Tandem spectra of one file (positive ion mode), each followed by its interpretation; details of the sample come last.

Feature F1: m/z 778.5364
[146.9818] 999 = C2H5NaO4P+ | [184.0733] 857 | [86.0965] 499 = C5H12N+ |
[595.4697] 257 | [719.4624] 125 = C39H69NaO8P+ (loss of C3H9N) | [596.4730] 122 |
[778.5375] 102 = C42H78NNaO8P+ (precursor) | [95.0855] 84 = C7H11+ | [81.0701] 73 = C6H9+ |
[720.4656] 68
Result: Likely formula C42H78NO8P ([M+Na]+, ion C42H78NNaO8P+). Estimated probability 0.96. tR 5.5 min.

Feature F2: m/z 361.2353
[361.2350] 999 = C20H34NaO4+ (precursor) | [277.1405] 10 = C14H22NaO4+ (loss of C6H12) | [292.1635] 9 |
[251.0470] 8 | [177.1300] 5 | [329.2151] 5
Result: Likely formula C20H34O4 ([M+Na]+, ion C20H34NaO4+). Estimated probability 0.96. tR 5.5 min.

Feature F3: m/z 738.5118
[599.5030] 999 = C39H67O4+ | [306.2784] 819 = C20H36NO+ | [597.4877] 741 = C39H65O4+ |
[81.0700] 701 = C6H9+ | [95.0855] 625 = C7H11+ | [549.4876] 532 = C35H65O4+ |
[598.4910] 370 | [337.2734] 322 = C21H37O3+ | [109.1012] 320 = C8H13+ |
[93.0699] 313 = C7H9+
Result: Likely formula C41H72NO8P ([M+H]+, ion C41H73NO8P+). Class: Glycerophospholipids. Estimated probability 0.95. tR 5.6 min.

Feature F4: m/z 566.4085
[291.2314] 999 = C19H31O2+ | [135.1168] 965 = C10H15+ | [93.0699] 959 = C7H9+ |
[121.1012] 891 = C9H13+ | [107.0856] 732 = C8H11+ | [149.1326] 578 = C11H17+ |
[79.0545] 507 = C6H7+ | [81.0701] 444 = C6H9+ | [95.0856] 416 = C7H11+ |
[133.1012] 338 = C10H13+
Result: Likely formula C32H52O7 ([M+NH4]+, ion C32H56NO7+). Estimated probability 0.96. tR 5.7 min.

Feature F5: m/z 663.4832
[177.0547] 999 = C10H9O3+ | [145.0285] 294 = C9H5O2+ | [178.0581] 106 |
[495.2659] 42 | [117.0335] 38 | [439.2026] 31 |
[146.0336] 28 | [645.4817] 20
Result: Likely formula C39H66O8 ([M+H]+, ion C39H67O8+). Estimated probability 0.98. tR 6.4 min.
Candidates for C39H66O8 [M+H]+, with the chance of each: COc1cc(C=CC(=O)OCCCCCCCCCCCCCCCCCCCCCCCCCC(=O)OCC(O)CO)ccc1O: 46% | not listed: 54%

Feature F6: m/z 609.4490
[609.4495] 999 = C37H62NaO5+ (precursor) | [329.2086] 100 = C19H30NaO3+ | [316.1175] 39 |
[330.2161] 24 = C19H31NaO3+• | [315.1385] 17 | [282.2815] 8 |
[269.1308] 8 | [310.3143] 7
Result: The ion is C37H62NaO5+. Another ion of the same compound would help confirm this. Estimated probability 0.90. tR 6.7 min.

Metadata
Organism or sample type: Zea mays with Bacillus subtilis
MS platform: Q-Exactive
Preparation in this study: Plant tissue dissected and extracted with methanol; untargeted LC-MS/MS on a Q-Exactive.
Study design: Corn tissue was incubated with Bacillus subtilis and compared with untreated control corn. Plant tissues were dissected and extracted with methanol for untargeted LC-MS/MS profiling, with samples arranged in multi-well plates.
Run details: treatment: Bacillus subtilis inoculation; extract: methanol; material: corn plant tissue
Data set: Corn-Bacillus Interaction V
Tags: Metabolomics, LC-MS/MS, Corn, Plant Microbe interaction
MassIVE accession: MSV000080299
